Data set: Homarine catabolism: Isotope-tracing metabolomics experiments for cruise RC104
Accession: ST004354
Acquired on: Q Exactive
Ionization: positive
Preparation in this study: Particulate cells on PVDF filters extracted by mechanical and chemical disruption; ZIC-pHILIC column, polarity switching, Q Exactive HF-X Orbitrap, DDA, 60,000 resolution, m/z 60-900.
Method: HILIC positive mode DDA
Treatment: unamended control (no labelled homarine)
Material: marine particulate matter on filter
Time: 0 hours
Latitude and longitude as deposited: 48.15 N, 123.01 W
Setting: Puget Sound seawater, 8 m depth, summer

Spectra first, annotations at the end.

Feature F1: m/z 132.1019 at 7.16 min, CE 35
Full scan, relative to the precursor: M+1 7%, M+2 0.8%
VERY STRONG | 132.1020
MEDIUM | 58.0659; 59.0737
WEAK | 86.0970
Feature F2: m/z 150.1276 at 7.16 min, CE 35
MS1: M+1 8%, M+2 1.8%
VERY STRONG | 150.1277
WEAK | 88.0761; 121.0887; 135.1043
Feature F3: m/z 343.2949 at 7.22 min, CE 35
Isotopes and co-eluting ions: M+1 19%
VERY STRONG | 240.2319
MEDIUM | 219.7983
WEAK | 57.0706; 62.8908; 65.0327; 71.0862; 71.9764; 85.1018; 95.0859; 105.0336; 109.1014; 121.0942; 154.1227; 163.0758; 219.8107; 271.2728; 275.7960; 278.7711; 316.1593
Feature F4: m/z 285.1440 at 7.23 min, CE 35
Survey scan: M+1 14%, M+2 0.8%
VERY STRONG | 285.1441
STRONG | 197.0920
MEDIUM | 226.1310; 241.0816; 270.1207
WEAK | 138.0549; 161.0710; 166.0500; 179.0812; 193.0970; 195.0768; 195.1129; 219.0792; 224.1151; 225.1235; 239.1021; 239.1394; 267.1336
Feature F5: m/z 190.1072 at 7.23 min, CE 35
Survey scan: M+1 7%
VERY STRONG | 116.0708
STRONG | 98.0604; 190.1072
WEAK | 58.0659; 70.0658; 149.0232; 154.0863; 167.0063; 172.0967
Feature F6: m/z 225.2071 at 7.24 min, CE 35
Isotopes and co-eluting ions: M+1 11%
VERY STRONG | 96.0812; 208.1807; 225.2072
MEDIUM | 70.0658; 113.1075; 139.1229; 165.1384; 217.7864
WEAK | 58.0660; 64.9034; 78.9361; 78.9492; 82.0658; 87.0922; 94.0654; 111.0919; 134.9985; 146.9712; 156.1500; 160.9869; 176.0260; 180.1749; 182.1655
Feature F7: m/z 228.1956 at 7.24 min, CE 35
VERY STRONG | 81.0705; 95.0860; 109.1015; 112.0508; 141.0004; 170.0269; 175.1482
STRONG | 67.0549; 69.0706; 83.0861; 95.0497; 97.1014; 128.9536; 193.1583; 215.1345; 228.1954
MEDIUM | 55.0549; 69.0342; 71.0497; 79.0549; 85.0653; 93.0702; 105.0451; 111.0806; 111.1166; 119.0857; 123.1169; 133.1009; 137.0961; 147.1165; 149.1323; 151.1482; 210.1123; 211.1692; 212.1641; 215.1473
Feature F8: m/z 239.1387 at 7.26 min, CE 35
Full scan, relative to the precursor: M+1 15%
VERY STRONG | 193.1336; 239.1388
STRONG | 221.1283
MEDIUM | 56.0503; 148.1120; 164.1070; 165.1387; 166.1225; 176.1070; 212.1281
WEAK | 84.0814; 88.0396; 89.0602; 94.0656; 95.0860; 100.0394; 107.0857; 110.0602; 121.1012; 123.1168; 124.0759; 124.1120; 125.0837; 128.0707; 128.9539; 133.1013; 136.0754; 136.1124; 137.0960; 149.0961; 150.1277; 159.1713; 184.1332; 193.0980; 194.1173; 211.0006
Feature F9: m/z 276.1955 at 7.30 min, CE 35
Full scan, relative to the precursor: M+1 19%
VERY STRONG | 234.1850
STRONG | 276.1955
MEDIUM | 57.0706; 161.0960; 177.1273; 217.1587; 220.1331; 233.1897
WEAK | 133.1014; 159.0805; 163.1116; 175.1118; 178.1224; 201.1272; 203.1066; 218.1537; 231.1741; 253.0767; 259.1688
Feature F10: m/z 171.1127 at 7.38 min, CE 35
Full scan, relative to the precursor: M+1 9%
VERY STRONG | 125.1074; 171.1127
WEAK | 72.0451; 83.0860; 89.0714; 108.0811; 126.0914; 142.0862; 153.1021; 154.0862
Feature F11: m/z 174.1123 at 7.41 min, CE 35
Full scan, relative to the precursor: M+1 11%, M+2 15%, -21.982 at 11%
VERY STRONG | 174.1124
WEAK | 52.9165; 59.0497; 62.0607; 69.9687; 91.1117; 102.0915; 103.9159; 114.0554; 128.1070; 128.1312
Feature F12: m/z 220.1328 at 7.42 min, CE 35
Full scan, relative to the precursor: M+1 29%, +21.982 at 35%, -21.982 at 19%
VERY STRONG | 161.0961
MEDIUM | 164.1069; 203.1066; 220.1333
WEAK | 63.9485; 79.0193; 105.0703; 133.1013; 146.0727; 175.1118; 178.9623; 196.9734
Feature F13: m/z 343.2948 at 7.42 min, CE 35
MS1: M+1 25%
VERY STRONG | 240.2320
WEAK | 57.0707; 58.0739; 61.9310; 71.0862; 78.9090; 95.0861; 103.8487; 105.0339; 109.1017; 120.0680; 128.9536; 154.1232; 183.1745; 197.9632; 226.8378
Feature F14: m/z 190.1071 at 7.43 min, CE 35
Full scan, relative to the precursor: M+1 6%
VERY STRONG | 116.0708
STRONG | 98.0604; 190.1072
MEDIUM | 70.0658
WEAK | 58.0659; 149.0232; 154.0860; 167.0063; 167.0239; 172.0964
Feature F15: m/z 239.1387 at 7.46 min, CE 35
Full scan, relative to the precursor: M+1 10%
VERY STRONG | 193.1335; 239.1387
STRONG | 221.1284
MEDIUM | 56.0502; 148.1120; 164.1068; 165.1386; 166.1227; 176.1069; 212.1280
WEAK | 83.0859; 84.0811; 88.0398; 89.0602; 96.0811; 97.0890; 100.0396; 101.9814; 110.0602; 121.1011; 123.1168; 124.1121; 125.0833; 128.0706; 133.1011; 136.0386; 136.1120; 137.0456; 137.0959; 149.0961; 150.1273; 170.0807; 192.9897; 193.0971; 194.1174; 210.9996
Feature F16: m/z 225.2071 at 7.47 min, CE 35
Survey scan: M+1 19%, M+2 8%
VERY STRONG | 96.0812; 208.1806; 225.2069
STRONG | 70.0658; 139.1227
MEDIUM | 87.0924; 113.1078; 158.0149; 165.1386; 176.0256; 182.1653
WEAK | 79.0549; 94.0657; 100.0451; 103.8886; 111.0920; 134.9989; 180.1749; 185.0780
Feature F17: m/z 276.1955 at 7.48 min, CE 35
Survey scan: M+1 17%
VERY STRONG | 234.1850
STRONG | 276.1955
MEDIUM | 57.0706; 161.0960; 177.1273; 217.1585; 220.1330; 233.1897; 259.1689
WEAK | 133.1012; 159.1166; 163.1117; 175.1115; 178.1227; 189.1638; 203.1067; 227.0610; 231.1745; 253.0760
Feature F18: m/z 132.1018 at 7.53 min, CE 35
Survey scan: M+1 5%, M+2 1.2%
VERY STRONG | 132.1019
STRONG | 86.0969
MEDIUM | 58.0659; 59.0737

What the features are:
F1 (132.1019): The ion is C6H14NO2+.
Assigned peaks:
  58.0659 C3H8N+ (C3H6O2 lost)
  86.0970 C5H12N+ (CH2O2 lost)
  132.1020 C6H14NO2+ (precursor)
Chance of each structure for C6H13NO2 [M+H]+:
  Alanine betaine, CC(C(=O)[O-])[N+](C)(C)C (0.27)
  other (0.73)
F2 (150.1276): The ion is C10H16N+.
Assigned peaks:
  121.0887 C8H11N+•
  135.1043 C9H13N+•
  150.1277 C10H16N+ (precursor)
F3 (343.2949): The ion is C19H39N2O3+. Estimated probability 1.00.
Assigned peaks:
  240.2319 C15H30NO+ (C4H9NO2 lost)
F4 (285.1440): Best structure, with high confidence: Palythene, CC=CNC1=C(OC)C(=NCC(=O)O)CC(O)(CO)C1 (C13H20N2O5, [M+H]+).
Assigned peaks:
  138.0549 C7H8NO2+ (C6H13NO3 lost)
  195.1129 C10H15N2O2+ (C3H6O3 lost)
  197.0920 C9H13N2O3+ (C4H8O2 lost)
  226.1310 C11H18N2O3+•
  241.0816 C10H13N2O5+ (C3H8 lost)
  285.1441 C13H21N2O5+ (precursor)
Chance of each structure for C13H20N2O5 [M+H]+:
  Palythene, CC=CNC1=C(OC)C(=NCC(=O)O)CC(O)(CO)C1 (0.98)
  other (0.02)
F5 (190.1072): The ion is C8H16NO4+.
Assigned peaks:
  70.0658 C4H8N+ (C4H8O4 lost)
  98.0604 C5H8NO+ (C3H8O3 lost)
  116.0708 C5H10NO2+ (C3H6O2 lost)
  190.1072 C8H16NO4+ (precursor)
F6 (225.2071): C12H25N4+; most likely C12H24N4 as [M+H]+. No structure assigned. Estimated probability 0.91.
Assigned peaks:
  70.0658 C4H8N+ (C8H17N3 lost)
  82.0658 C5H8N+ (C7H17N3 lost)
  96.0812 C6H10N+ (C6H15N3 lost)
  113.1075 C6H13N2+ (C6H12N2 lost)
  139.1229 C8H15N2+ (C4H10N2 lost)
  165.1384 C10H17N2+ (C2H8N2 lost)
  182.1655 C10H20N3+ (C2H5N lost)
  208.1807 C12H22N3+ (NH3 lost)
  225.2072 C12H25N4+ (precursor)
Chance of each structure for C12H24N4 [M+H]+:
  CC1CC2NC(C)NC3NC(C)CC(N1)C23 (0.14)
  5,12-dimethyl-1,4,8,11-tetrazacyclotetradeca-4,11-diene, CC1=NCCNCCC(C)=NCCNCC1 (0.10)
  CC1CC2NC(C)CC3NC(C)CC(N1)N32 (0.04)
  other (0.72)
F7 (228.1956): The ion is C13H26NO2+.
Assigned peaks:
  55.0549 C4H7+ (C9H19NO2 lost)
  67.0549 C5H7+ (C8H19NO2 lost)
  69.0342 C4H5O+ (C9H21NO lost)
  69.0706 C5H9+ (C8H17NO2 lost)
  71.0497 C4H7O+ (C9H19NO lost)
  79.0549 C6H7+ (C7H19NO2 lost)
  81.0705 C6H9+ (C7H17NO2 lost)
  83.0861 C6H11+ (C7H15NO2 lost)
  85.0653 C5H9O+ (C8H17NO lost)
  93.0702 C7H9+ (C6H17NO2 lost)
  95.0497 C6H7O+ (C7H19NO lost)
  95.0860 C7H11+ (C6H15NO2 lost)
  97.1014 C7H13+ (C6H13NO2 lost)
  109.1015 C8H13+ (C5H13NO2 lost)
  111.0806 C7H11O+ (C6H15NO lost)
  111.1166 C8H15+ (C5H11NO2 lost)
  119.0857 C9H11+ (C4H15NO2 lost)
  123.1169 C9H15+ (C4H11NO2 lost)
  133.1009 C10H13+ (C3H13NO2 lost)
  147.1165 C11H15+ (C2H11NO2 lost)
  149.1323 C11H17+ (C2H9NO2 lost)
  151.1482 C11H19+ (C2H7NO2 lost)
  175.1482 C13H19+ (2 H2O + NH3 lost)
  193.1583 C13H21O+ (H2O + NH3 lost)
  211.1692 C13H23O2+ (NH3 lost)
  228.1954 C13H26NO2+ (precursor)
F8 (239.1387): The ion is C12H19N2O3+. Class: Carboxylic acids and derivatives. Estimated probability 0.98.
Assigned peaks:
  56.0503 C3H6N+ (C9H13NO3 lost)
  148.1120 C10H14N+ (C2H5NO3 lost)
  149.0961 C10H13O+ (C2H6N2O2 lost)
  164.1070 C10H14NO+ (C2H5NO2 lost)
  165.1387 C10H17N2+ (C2H2O3 lost)
  166.1225 C10H16NO+ (C2H3NO2 lost)
  176.1070 C11H14NO+ (CH5NO2 lost)
  193.1336 C11H17N2O+ (CH2O2 lost)
  194.1173 C11H16NO2+ (CH3NO lost)
  212.1281 C11H18NO3+ (HCN lost)
  221.1283 C12H17N2O2+ (H2O lost)
  239.1388 C12H19N2O3+ (precursor)
Chance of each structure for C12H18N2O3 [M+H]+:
  O=C(O)C1C2CNCC(C2)C2CCCC(=O)N21 (0.04)
  2-amino-6-(2-formyl-5-methylpyrrol-1-yl)hexanoic acid, Cc1ccc(C=O)n1CCCCC(N)C(=O)O (in silico) (0.04)
  O=C(O)C1CC2(CN1)CC1(CCCC1)NC2=O (0.03)
  other (0.89)
F9 (276.1955): The ion is C17H26NO2+. Estimated probability 0.93.
Assigned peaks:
  57.0706 C4H9+
  161.0960 C11H13O+ (C6H13NO lost)
  177.1273 C12H17O+ (C5H9NO lost)
  203.1066 C13H15O2+ (C4H11N lost)
  217.1587 C15H21O+ (C2H5NO lost)
  220.1331 C13H18NO2+ (C4H8 lost)
  233.1897 C16H25O+ (HNCO lost)
  234.1850 C15H24NO+ (C2H2O lost)
  276.1955 C17H26NO2+ (precursor)
Chance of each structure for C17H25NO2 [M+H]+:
  CC(C)(C)c1cc(C2CC(=O)N2)cc(C(C)(C)C)c1O (in silico) (0.10)
  3-(3,5-ditert-butyl-2-hydroxyphenyl)prop-2-enamide, CC(C)(C)c1cc(C=CC(N)=O)c(O)c(C(C)(C)C)c1 (0.03)
  other (0.87)
F10 (171.1127): C8H15N2O2+; most likely C8H14N2O2 as [M+H]+. No structure assigned. Estimated probability 0.85.
Assigned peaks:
  72.0451 C3H6NO+ (C5H9NO lost)
  89.0714 C3H9N2O+ (C5H6O lost)
  125.1074 C7H13N2+ (CH2O2 lost)
  171.1127 C8H15N2O2+ (precursor)
F11 (174.1123): The ion is C8H16NO3+. Estimated probability 0.97.
Assigned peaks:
  59.0497 C3H7O+ (C5H9NO2 lost)
  62.0607 C2H8NO+ (C6H8O2 lost)
  102.0915 C5H12NO+ (C3H4O2 lost)
  114.0554 C5H8NO2+ (C3H8O lost)
  128.1070 C7H14NO+ (CH2O2 lost)
  174.1124 C8H16NO3+ (precursor)
F12 (220.1328): The ion is C13H18NO2+.
Assigned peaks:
  161.0961 C11H13O+ (C2H5NO lost)
  164.1069 C10H14NO+ (C3H4O lost)
  203.1066 C13H15O2+ (NH3 lost)
  220.1333 C13H18NO2+ (precursor)
F13 (343.2948): [M]+, C19H39N2O3, CCCCCCCCCCCC(=O)NCCC[N+](C)(C)CC(=O)O, Lauramidopropyl betaine [level 2] Branching and double-bond position are not determined by this spectrum.
Assigned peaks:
  57.0707 C4H9+
  71.0862 C5H11+
  95.0861 C7H11+
  109.1017 C8H13+
  240.2320 C15H30NO+ (C4H9NO2 lost)
F14 (190.1071): The ion is C8H16NO4+. Class: Carboxylic acids and derivatives.
Assigned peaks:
  70.0658 C4H8N+ (C4H8O4 lost)
  98.0604 C5H8NO+ (C3H8O3 lost)
  116.0708 C5H10NO2+ (C3H6O2 lost)
  190.1072 C8H16NO4+ (precursor)
F15 (239.1387): The ion is C12H19N2O3+. Class: Carboxylic acids and derivatives.
Assigned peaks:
  56.0502 C3H6N+ (C9H13NO3 lost)
  148.1120 C10H14N+ (C2H5NO3 lost)
  164.1068 C10H14NO+ (C2H5NO2 lost)
  165.1386 C10H17N2+ (C2H2O3 lost)
  166.1227 C10H16NO+ (C2H3NO2 lost)
  176.1069 C11H14NO+ (CH5NO2 lost)
  193.1335 C11H17N2O+ (CH2O2 lost)
  194.1174 C11H16NO2+ (CH3NO lost)
  212.1280 C11H18NO3+ (HCN lost)
  221.1284 C12H17N2O2+ (H2O lost)
  239.1387 C12H19N2O3+ (precursor)
Chance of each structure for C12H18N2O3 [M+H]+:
  O=C(O)C1C2CNCC(C2)C2CCCC(=O)N21 (0.04)
  2-amino-6-(2-formyl-5-methylpyrrol-1-yl)hexanoic acid, Cc1ccc(C=O)n1CCCCC(N)C(=O)O (in silico) (0.04)
  O=C(O)C1CC2(CN1)CC1(CCCC1)NC2=O (0.03)
  other (0.89)
F16 (225.2071): C12H25N4+; most likely C12H24N4 as [M+H]+. No structure assigned.
Assigned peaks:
  70.0658 C4H8N+ (C8H17N3 lost)
  87.0924 C4H11N2+ (C8H14N2 lost)
  94.0657 C6H8N+ (C6H17N3 lost)
  96.0812 C6H10N+ (C6H15N3 lost)
  111.0920 C6H11N2+ (C6H14N2 lost)
  113.1078 C6H13N2+ (C6H12N2 lost)
  139.1227 C8H15N2+ (C4H10N2 lost)
  165.1386 C10H17N2+ (C2H8N2 lost)
  182.1653 C10H20N3+ (C2H5N lost)
  208.1806 C12H22N3+ (NH3 lost)
  225.2069 C12H25N4+ (precursor)
Chance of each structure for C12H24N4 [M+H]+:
  CC1CC2NC(C)NC3NC(C)CC(N1)C23 (0.14)
  5,12-dimethyl-1,4,8,11-tetrazacyclotetradeca-4,11-diene, CC1=NCCNCCC(C)=NCCNCC1 (0.10)
  CC1CC2NC(C)CC3NC(C)CC(N1)N32 (0.04)
  other (0.72)
F17 (276.1955): The ion is C17H26NO2+.
Assigned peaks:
  57.0706 C4H9+
  161.0960 C11H13O+ (C6H13NO lost)
  177.1273 C12H17O+ (C5H9NO lost)
  203.1067 C13H15O2+ (C4H11N lost)
  217.1585 C15H21O+ (C2H5NO lost)
  220.1330 C13H18NO2+ (C4H8 lost)
  233.1897 C16H25O+ (HNCO lost)
  234.1850 C15H24NO+ (C2H2O lost)
  276.1955 C17H26NO2+ (precursor)
Chance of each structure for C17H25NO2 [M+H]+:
  CC(C)(C)c1cc(C2CC(=O)N2)cc(C(C)(C)C)c1O (in silico) (0.10)
  3-(3,5-ditert-butyl-2-hydroxyphenyl)prop-2-enamide, CC(C)(C)c1cc(C=CC(N)=O)c(O)c(C(C)(C)C)c1 (0.03)
  other (0.87)
F18 (132.1018): The ion is C6H14NO2+. Estimated probability 1.00.
Assigned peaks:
  58.0659 C3H8N+ (C3H6O2 lost)
  86.0969 C5H12N+ (CH2O2 lost)
  132.1019 C6H14NO2+ (precursor)
Chance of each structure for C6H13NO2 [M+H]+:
  Alanine betaine, CC(C(=O)[O-])[N+](C)(C)C (0.27)
  other (0.73)
